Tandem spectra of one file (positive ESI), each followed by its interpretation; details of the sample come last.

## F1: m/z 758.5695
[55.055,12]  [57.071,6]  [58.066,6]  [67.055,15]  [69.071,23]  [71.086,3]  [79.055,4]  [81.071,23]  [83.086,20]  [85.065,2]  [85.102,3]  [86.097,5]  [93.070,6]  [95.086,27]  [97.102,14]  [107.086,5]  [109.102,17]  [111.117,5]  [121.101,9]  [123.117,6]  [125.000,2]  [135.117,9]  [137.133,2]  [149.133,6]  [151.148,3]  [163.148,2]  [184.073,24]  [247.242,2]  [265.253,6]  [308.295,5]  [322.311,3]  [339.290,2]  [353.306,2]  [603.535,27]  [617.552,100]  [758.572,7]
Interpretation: Composition C42H81NO8P+; not identified further. Collision energy 30.
Annotated peaks: m/z 758.572 C42H81NO8P+ (precursor); m/z 617.552 C40H73O4+; m/z 603.535 C39H71O4+; m/z 308.295 C20H38NO+; m/z 265.253 C18H33O+; m/z 184.073 C5H15NO4P+; m/z 149.133 C11H17+; m/z 135.117 C10H15+; m/z 123.117 C9H15+; m/z 121.101 C9H13+; m/z 111.117 C8H15+; m/z 109.102 C8H13+; m/z 107.086 C8H11+; m/z 97.102 C7H13+; m/z 95.086 C7H11+; m/z 93.070 C7H9+; m/z 86.097 C5H12N+; m/z 83.086 C6H11+; m/z 81.071 C6H9+; m/z 79.055 C6H7+; m/z 69.071 C5H9+; m/z 67.055 C5H7+; m/z 58.066 C3H8N+; m/z 57.071 C4H9+; m/z 55.055 C4H7+

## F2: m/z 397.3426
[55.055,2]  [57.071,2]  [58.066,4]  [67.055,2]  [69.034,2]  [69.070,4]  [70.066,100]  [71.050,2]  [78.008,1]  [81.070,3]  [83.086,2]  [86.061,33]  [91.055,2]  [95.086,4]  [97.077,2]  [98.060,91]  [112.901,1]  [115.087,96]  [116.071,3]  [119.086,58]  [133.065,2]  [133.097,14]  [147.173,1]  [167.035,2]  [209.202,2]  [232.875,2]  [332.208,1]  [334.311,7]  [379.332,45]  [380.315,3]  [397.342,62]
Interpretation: Likely formula C23H44N2O3 ([M+H]+, ion C23H45N2O3+). Collision energy 30.
Annotated peaks: m/z 397.342 C23H45N2O3+ (precursor); m/z 334.311 C22H40NO+; m/z 133.097 C5H13N2O2+; m/z 119.086 C9H11+; m/z 115.087 C5H11N2O+; m/z 98.060 C5H8NO+; m/z 86.061 C4H8NO+; m/z 70.066 C4H8N+; m/z 69.070 C5H9+

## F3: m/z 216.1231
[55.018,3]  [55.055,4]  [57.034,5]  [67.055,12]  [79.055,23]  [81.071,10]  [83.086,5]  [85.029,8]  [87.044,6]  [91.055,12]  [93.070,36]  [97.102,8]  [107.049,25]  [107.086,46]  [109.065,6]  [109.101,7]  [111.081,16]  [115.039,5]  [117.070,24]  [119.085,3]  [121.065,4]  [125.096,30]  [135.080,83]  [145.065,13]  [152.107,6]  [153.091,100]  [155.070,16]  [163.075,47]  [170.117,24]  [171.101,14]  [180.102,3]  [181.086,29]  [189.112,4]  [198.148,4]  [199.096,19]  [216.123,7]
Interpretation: Composition C10H18NO4+; not identified further. Collision energy 30.
Annotated peaks: m/z 216.123 C10H18NO4+ (precursor); m/z 199.096 C10H15O4+; m/z 181.086 C10H13O3+; m/z 171.101 C9H15O3+; m/z 170.117 C9H16NO2+; m/z 163.075 C10H11O2+; m/z 155.070 C8H11O3+; m/z 153.091 C9H13O2+; m/z 152.107 C9H14NO+; m/z 145.065 C10H9O+; m/z 135.080 C9H11O+; m/z 125.096 C8H13O+; m/z 117.070 C9H9+; m/z 115.039 C5H7O3+; m/z 111.081 C7H11O+; m/z 109.101 C8H13+; m/z 109.065 C7H9O+; m/z 107.086 C8H11+; m/z 107.049 C7H7O+; m/z 97.102 C7H13+; m/z 93.070 C7H9+; m/z 91.055 C7H7+; m/z 87.044 C4H7O2+; m/z 85.029 C4H5O2+; m/z 83.086 C6H11+; m/z 81.071 C6H9+; m/z 79.055 C6H7+; m/z 67.055 C5H7+; m/z 57.034 C3H5O+; m/z 55.055 C4H7+

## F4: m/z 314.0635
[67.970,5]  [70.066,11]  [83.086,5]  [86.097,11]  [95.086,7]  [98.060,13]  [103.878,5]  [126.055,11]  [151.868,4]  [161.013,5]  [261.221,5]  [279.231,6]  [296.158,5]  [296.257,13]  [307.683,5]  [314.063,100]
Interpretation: Composition C11H17KNO7+; not identified further. Another ion of the same compound would help confirm this. Collision energy 30.
Annotated peaks: m/z 314.063 C11H17KNO7+ (precursor); m/z 126.055 C6H8NO2+; m/z 98.060 C5H8NO+; m/z 95.086 C7H11+; m/z 86.097 C5H12N+; m/z 83.086 C6H11+; m/z 70.066 C4H8N+

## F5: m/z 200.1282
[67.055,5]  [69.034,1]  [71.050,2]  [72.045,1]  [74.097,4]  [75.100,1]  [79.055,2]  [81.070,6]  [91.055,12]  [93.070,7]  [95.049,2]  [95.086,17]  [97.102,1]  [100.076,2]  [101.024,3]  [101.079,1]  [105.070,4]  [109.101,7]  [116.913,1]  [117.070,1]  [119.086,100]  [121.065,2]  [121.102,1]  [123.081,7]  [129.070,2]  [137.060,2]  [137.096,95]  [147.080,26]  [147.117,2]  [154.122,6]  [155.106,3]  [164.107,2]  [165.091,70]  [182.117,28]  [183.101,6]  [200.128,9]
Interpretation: Likely formula C10H17NO3 ([M+H]+, ion C10H18NO3+). Collision energy 30.
Annotated peaks: m/z 200.128 C10H18NO3+ (precursor); m/z 183.101 C10H15O3+; m/z 182.117 C10H16NO2+; m/z 165.091 C10H13O2+; m/z 154.122 C9H16NO+; m/z 147.080 C10H11O+; m/z 137.096 C9H13O+; m/z 123.081 C8H11O+; m/z 119.086 C9H11+; m/z 109.101 C8H13+; m/z 95.086 C7H11+; m/z 93.070 C7H9+; m/z 91.055 C7H7+; m/z 81.070 C6H9+; m/z 67.055 C5H7+

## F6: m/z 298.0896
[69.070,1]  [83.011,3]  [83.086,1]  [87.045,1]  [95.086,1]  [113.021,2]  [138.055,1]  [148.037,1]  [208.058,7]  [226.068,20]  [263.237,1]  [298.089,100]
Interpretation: Likely formula C11H17NO7 ([M+Na]+, ion C11H17NNaO7+). Collision energy 30.
Annotated peaks: m/z 298.089 C11H17NNaO7+ (precursor); m/z 226.068 C8H13NNaO5+; m/z 208.058 C8H11NNaO4+; m/z 113.021 C3H6NaO3+; m/z 83.086 C6H11+; m/z 83.011 C2H4NaO2+
Possible structures for C11H17NO7 [M+Na]+ (probability): CC(O)=NC1C2OCC(O2)C(O)C1OC(C)C(=O)O: 0.48; CC(=O)NC1C2COC(O2)C(O)C1OC(C)C(=O)O: 0.05; something else: 0.47

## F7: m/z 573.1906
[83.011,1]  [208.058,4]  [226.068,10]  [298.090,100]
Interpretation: Likely formula C11H17NO7 ([2M+Na]+, ion C22H34N2NaO14+). Another ion of the same compound would help confirm this. Collision energy 30.
Annotated peaks: m/z 298.090 C11H17NNaO7+; m/z 226.068 C8H13NNaO5+

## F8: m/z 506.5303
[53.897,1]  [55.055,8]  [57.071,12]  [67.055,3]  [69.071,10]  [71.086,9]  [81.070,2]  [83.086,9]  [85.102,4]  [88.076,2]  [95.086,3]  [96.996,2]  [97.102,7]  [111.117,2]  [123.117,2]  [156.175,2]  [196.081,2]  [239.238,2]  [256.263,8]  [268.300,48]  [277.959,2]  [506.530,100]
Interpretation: Likely formula C34H67NO ([M+H]+, ion C34H68NO+). Collision energy 30.
Annotated peaks: m/z 506.530 C34H68NO+ (precursor); m/z 268.300 C18H38N+; m/z 256.263 C16H34NO+; m/z 239.238 C16H31O+; m/z 111.117 C8H15+; m/z 97.102 C7H13+; m/z 95.086 C7H11+; m/z 85.102 C6H13+; m/z 83.086 C6H11+; m/z 81.070 C6H9+; m/z 71.086 C5H11+; m/z 69.071 C5H9+; m/z 67.055 C5H7+; m/z 57.071 C4H9+; m/z 55.055 C4H7+
Possible structures for C34H67NO [M+H]+ (probability): N-[(Z)-octadec-9-enyl]hexadecanamide, CCCCCCCCC=CCCCCCCCCNC(=O)CCCCCCCCCCCCCCC: 0.51; something else: 0.49

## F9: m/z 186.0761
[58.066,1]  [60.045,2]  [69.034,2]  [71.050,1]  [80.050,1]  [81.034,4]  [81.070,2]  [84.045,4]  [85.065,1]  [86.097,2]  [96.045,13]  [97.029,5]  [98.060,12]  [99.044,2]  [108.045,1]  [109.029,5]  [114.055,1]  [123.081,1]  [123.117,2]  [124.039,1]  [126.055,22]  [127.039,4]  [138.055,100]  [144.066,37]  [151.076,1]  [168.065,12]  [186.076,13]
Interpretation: Composition C8H12NO4+; not identified further. Class: Organooxygen compounds. Collision energy 30.
Annotated peaks: m/z 186.076 C8H12NO4+ (precursor); m/z 168.065 C8H10NO3+; m/z 144.066 C6H10NO3+; m/z 138.055 C7H8NO2+; m/z 126.055 C6H8NO2+; m/z 109.029 C6H5O2+; m/z 98.060 C5H8NO+; m/z 97.029 C5H5O2+; m/z 96.045 C5H6NO+; m/z 84.045 C4H6NO+
Possible structures (probability): N-acetylglucosamine, CC(=O)NC1C(O)OC(CO)C(O)C1O as [M+H-2H2O]+: 0.30; N-Acetyl-D-Mannosamine, CC(=O)NC(C=O)C(O)C(O)C(O)CO as [M+H-2H2O]+: 0.13; CC(=O)NC1C2OCC(O2)C(O)C1O as [M+H-H2O]+: 0.09; 2-Acetamidoglucal, CC(=O)NC1=COC(CO)C(O)C1O as [M+H-H2O]+: 0.08; CC(=O)NC1=CC(O)C(CO)OC1O as [M+H-H2O]+: 0.06; something else: 0.34

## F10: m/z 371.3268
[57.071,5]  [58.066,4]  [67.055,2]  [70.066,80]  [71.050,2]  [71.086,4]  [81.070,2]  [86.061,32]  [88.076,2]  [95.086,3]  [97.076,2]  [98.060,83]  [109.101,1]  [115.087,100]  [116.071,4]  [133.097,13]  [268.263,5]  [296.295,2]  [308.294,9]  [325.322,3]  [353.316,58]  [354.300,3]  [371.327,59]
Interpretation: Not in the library, but it fragments like FA 16:1 amide of ornithine offset by +2.0157 = +H2. Ion C21H43N2O3+, neutral C21H42N2O3. The formula is firmer than the structure. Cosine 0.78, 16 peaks. Collision energy 30.
Annotated peaks: m/z 371.327 C21H43N2O3+ (precursor); m/z 133.097 C5H13N2O2+; m/z 116.071 C5H10NO2+; m/z 115.087 C5H11N2O+; m/z 109.101 C8H13+; m/z 98.060 C5H8NO+; m/z 97.076 C5H9N2+; m/z 95.086 C7H11+; m/z 81.070 C6H9+; m/z 71.086 C5H11+; m/z 71.050 C4H7O+; m/z 70.066 C4H8N+; m/z 67.055 C5H7+; m/z 57.071 C4H9+

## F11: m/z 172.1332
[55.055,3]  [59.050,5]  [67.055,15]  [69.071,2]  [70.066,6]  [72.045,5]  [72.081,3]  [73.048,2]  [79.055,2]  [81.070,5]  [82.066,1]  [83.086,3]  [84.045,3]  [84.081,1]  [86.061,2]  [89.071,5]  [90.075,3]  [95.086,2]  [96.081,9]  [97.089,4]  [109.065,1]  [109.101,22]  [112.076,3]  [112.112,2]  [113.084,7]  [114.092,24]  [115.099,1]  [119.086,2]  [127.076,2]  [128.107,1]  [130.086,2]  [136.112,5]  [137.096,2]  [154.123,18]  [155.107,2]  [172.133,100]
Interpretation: Likely formula C9H17NO2 ([M+H]+, ion C9H18NO2+). Collision energy 30.
Annotated peaks: m/z 172.133 C9H18NO2+ (precursor); m/z 155.107 C9H15O2+; m/z 154.123 C9H16NO+; m/z 137.096 C9H13O+; m/z 136.112 C9H14N+; m/z 130.086 C6H12NO2+; m/z 128.107 C7H14NO+; m/z 127.076 C7H11O2+; m/z 119.086 C9H11+; m/z 114.092 C6H12NO+; m/z 112.112 C7H14N+; m/z 112.076 C6H10NO+; m/z 109.101 C8H13+; m/z 109.065 C7H9O+; m/z 96.081 C6H10N+; m/z 95.086 C7H11+; m/z 86.061 C4H8NO+; m/z 84.081 C5H10N+; m/z 84.045 C4H6NO+; m/z 83.086 C6H11+; m/z 82.066 C5H8N+; m/z 81.070 C6H9+; m/z 79.055 C6H7+; m/z 72.081 C4H10N+; m/z 72.045 C3H6NO+; m/z 70.066 C4H8N+; m/z 69.071 C5H9+; m/z 67.055 C5H7+; m/z 59.050 C3H7O+; m/z 55.055 C4H7+

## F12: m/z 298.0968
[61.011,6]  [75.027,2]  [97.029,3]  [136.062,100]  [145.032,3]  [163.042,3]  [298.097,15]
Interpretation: [M+H]+ of 5'-methylthioadenosine (C11H15N5O3S); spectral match. CSCC1OC(n2cnc3c(N)ncnc32)C(O)C1O. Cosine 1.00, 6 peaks. Collision energy 30.
Annotated peaks: m/z 298.097 C11H16N5O3S+ (precursor); m/z 163.042 C6H11O3S+ (*C1OC(CSC)C(O)C1O); m/z 145.032 C6H9O2S+; m/z 136.062 C5H6N5+ protonated adenine; m/z 97.029 C5H5O2+; m/z 75.027 C3H7S+; m/z 61.011 C2H5S+

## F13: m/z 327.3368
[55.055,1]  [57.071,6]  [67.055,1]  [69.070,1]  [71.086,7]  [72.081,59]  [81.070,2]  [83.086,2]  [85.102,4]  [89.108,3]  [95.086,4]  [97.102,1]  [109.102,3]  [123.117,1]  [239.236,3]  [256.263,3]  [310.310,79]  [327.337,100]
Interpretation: [M+H]+ of palmitoylputrescine (C20H42N2O); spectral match. CCCCCCCCCCCCCCCC(=O)NCCCCN Chain, branch and double-bond positions are not determined. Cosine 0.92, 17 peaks. Collision energy 30.
Annotated peaks: m/z 327.337 C20H43N2O+ (precursor); m/z 123.117 C9H15+; m/z 109.102 C8H13+; m/z 97.102 C7H13+; m/z 95.086 C7H11+; m/z 89.108 C4H13N2+; m/z 85.102 C6H13+; m/z 83.086 C6H11+; m/z 81.070 C6H9+; m/z 72.081 C4H10N+; m/z 71.086 C5H11+; m/z 69.070 C5H9+; m/z 67.055 C5H7+; m/z 57.071 C4H9+; m/z 55.055 C4H7+

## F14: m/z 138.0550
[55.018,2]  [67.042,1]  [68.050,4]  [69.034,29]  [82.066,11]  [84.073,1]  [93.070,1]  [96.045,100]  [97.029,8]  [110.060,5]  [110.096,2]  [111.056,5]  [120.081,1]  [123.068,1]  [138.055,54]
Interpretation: Composition C7H8NO2+; not identified further. Possibly formed in the source. Collision energy 30.
Annotated peaks: m/z 138.055 C7H8NO2+ (precursor); m/z 110.060 C6H8NO+; m/z 97.029 C5H5O2+; m/z 96.045 C5H6NO+; m/z 82.066 C5H8N+; m/z 69.034 C4H5O+; m/z 68.050 C4H6N+

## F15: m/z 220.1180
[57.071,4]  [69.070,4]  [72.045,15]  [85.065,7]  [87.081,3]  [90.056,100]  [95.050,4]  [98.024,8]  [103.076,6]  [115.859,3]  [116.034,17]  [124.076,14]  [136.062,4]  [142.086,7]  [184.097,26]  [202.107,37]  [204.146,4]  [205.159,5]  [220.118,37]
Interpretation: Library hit: pantothenic acid; C9H17NO5; [M+H]+; CC(C)(CO)C(O)C(=O)NCCC(=O)O. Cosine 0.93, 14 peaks. Collision energy 30.
Annotated peaks: m/z 220.118 C9H18NO5+ (precursor); m/z 202.107 C9H16NO4+; m/z 184.097 C9H14NO3+; m/z 142.086 C7H12NO2+; m/z 124.076 C7H10NO+; m/z 116.034 C4H6NO3+ (*C(=O)NCCC(=O)O); m/z 103.076 C5H11O2+ (*C(O)C(C)(C)CO); m/z 98.024 C4H4NO2+; m/z 95.050 C6H7O+; m/z 90.056 C3H8NO2+; m/z 87.081 C5H11O+; m/z 85.065 C5H9O+; m/z 72.045 C3H6NO+; m/z 69.070 C5H9+; m/z 57.071 C4H9+

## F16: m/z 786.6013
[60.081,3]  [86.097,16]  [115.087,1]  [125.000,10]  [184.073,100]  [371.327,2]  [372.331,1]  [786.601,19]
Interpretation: PC 36:2, C44H84NO8P, [M+H]+; phosphatidylcholine by its class-specific fragments. Only the total of carbons and double bonds is known. Collision energy 30.
Annotated peaks: m/z 786.601 C44H85NO8P+ (precursor); m/z 184.073 C5H15NO4P+; m/z 125.000 C2H6O4P+; m/z 86.097 C5H12N+

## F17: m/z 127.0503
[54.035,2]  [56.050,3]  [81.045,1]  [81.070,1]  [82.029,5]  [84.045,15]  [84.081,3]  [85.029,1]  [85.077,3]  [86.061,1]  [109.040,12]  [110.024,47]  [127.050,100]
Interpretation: Putatively Thymine (C5H6N2O2, [M+H]+): Cc1cnc(O)nc1O. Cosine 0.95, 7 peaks. Collision energy 30.
Annotated peaks: m/z 127.050 C5H7N2O2+ (precursor); m/z 110.024 C5H4NO2+; m/z 109.040 C5H5N2O+; m/z 84.045 C4H6NO+; m/z 82.029 C4H4NO+; m/z 81.045 C4H5N2+; m/z 56.050 C3H6N+; m/z 54.035 C3H4N+

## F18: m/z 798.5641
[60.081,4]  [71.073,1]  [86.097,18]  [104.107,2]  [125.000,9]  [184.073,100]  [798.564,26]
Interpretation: [M+H]+ of PC 36:4;O, C44H80NO9P. Collision energy 30.
Annotated peaks: m/z 798.564 C44H81NO9P+ (precursor); m/z 184.073 C5H15NO4P+; m/z 125.000 C2H6O4P+; m/z 86.097 C5H12N+; m/z 60.081 C3H10N+
